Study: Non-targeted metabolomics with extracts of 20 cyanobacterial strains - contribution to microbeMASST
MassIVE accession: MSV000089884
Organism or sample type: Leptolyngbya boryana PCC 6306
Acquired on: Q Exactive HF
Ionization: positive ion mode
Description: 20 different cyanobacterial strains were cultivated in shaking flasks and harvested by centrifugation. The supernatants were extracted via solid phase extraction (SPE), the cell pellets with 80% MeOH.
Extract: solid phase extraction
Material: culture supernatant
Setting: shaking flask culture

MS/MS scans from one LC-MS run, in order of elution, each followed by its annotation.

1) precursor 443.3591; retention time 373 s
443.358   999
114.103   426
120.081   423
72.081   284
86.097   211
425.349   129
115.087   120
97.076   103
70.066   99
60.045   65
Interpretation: Unassigned.

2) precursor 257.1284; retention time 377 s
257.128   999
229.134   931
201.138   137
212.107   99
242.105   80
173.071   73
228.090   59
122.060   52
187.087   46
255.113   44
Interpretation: Composition C15H17N2O2+; not identified further. Confidence 1.00.
Peak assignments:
  122.060 C7H8NO+ (loss of C8H9NO)
  173.071 C10H9N2O+ (loss of C5H8O)
  187.087 C11H11N2O+ (loss of C4H6O)
  212.107 C14H14NO+ (loss of CH3NO)
  229.134 C14H17N2O+ (loss of CO)
  257.128 C15H17N2O2+ (precursor)

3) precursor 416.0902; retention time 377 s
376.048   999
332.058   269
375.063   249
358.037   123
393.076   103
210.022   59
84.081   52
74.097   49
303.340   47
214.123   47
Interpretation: Unknown.

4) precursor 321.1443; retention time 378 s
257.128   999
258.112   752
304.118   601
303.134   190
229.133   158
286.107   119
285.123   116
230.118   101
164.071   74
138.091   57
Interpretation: Composition C16H21N2O5+; not identified further. Confidence 1.00.
Peak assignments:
  138.091 C8H12NO+ (loss of C8H9NO4)
  164.071 C9H10NO2+ (loss of C7H11NO3)
  229.133 C14H17N2O+ (loss of C2H4O4)
  230.118 C14H16NO2+ (loss of C2H5NO3)
  257.128 C15H17N2O2+ (loss of CH2O2 + H2O)
  258.112 C15H16NO3+ (loss of CH5NO2)
  285.123 C16H17N2O3+ (loss of 2 H2O)

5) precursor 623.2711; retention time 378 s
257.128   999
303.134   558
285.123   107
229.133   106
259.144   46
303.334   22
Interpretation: Unknown.

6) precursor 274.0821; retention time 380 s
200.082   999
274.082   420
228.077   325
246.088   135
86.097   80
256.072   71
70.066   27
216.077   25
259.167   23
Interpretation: C13H12N3O4+; most likely C13H11N3O4 as [M+H]+. No structure assigned. Confidence 0.96.
Peak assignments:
  200.082 C11H10N3O+ (loss of C2H2O3)
  228.077 C12H10N3O2+ (loss of CH2O2)
  246.088 C12H12N3O3+ (loss of CO)
  256.072 C13H10N3O3+ (loss of H2O)
  274.082 C13H12N3O4+ (precursor)

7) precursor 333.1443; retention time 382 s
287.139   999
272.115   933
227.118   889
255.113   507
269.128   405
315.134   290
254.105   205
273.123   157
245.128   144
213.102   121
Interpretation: C17H21N2O5+; most likely C17H20N2O5 as [M+H]+. No structure assigned. Confidence 0.96.
Peak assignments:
  213.102 C13H13N2O+ (loss of C4H8O4)
  227.118 C14H15N2O+ (loss of C3H6O4)
  245.128 C14H17N2O2+ (loss of C3H4O3)
  254.105 C15H14N2O2+•
  255.113 C15H15N2O2+ (loss of C2H6O3)
  269.128 C16H17N2O2+ (loss of CH2O2 + H2O)
  272.115 C15H16N2O3+•
  287.139 C16H19N2O3+ (loss of CH2O2)

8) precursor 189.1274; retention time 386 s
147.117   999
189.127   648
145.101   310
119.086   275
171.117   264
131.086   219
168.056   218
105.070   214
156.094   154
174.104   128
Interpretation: Composition C13H17O+; not identified further. Confidence 1.00.
Peak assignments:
  105.070 C8H9+ (loss of C5H8O)
  119.086 C9H11+ (loss of C4H6O)
  131.086 C10H11+ (loss of C3H6O)
  145.101 C11H13+ (loss of C2H4O)
  147.117 C11H15+ (loss of C2H2O)
  156.094 C12H12+•
  171.117 C13H15+ (loss of H2O)
  174.104 C12H14O+•
  189.127 C13H17O+ (precursor)

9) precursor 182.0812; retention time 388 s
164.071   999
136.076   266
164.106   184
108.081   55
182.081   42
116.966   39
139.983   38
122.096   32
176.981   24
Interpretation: C9H12NO3+; most likely C9H11NO3 as [M+H]+. No structure assigned. Confidence 0.97.
Peak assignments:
  108.081 C7H10N+ (loss of C2H2O3)
  136.076 C8H10NO+ (loss of CH2O2)
  164.071 C9H10NO2+ (loss of H2O)
  182.081 C9H12NO3+ (precursor)

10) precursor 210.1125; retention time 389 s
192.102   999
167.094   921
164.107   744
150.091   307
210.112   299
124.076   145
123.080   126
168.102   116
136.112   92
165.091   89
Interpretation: C11H16NO3+; most likely C11H15NO3 as [M+H]+. No structure assigned. Confidence 0.91.
Peak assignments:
  123.080 C8H11O+ (loss of C3H5NO2)
  124.076 C7H10NO+ (loss of C4H6O2)
  136.112 C9H14N+ (loss of C2H2O3)
  150.091 C9H12NO+ (loss of C2H4O2)
  164.107 C10H14NO+ (loss of CH2O2)
  165.091 C10H13O2+ (loss of CH3NO)
  167.094 C9H13NO2+•
  168.102 C9H14NO2+ (loss of C2H2O)
  192.102 C11H14NO2+ (loss of H2O)
  210.112 C11H16NO3+ (precursor)

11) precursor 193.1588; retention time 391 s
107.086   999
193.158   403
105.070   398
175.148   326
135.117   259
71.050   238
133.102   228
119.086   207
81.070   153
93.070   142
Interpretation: Composition C13H21O+; not identified further. Confidence 1.00.
Peak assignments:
  71.050 C4H7O+ (loss of C9H14)
  81.070 C6H9+ (loss of C7H12O)
  93.070 C7H9+ (loss of C6H12O)
  105.070 C8H9+ (loss of C5H12O)
  107.086 C8H11+ (loss of C5H10O)
  119.086 C9H11+ (loss of C4H10O)
  133.102 C10H13+ (loss of C3H8O)
  135.117 C10H15+ (loss of C3H6O)
  175.148 C13H19+ (loss of H2O)
  193.158 C13H21O+ (precursor)

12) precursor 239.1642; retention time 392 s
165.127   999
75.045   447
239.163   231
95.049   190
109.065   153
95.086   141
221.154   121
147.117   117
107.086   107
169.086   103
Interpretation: Composition C14H23O3+; not identified further. Confidence 0.99.
Peak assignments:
  75.045 C3H7O2+ (loss of C11H16O)
  95.049 C6H7O+ (loss of C8H16O2)
  95.086 C7H11+ (loss of C7H12O3)
  107.086 C8H11+ (loss of C6H12O3)
  109.065 C7H9O+ (loss of C7H14O2)
  147.117 C11H15+ (loss of C3H8O3)
  165.127 C11H17O+ (loss of C3H6O2)
  169.086 C9H13O3+ (loss of C5H10)
  221.154 C14H21O2+ (loss of H2O)
  239.163 C14H23O3+ (precursor)
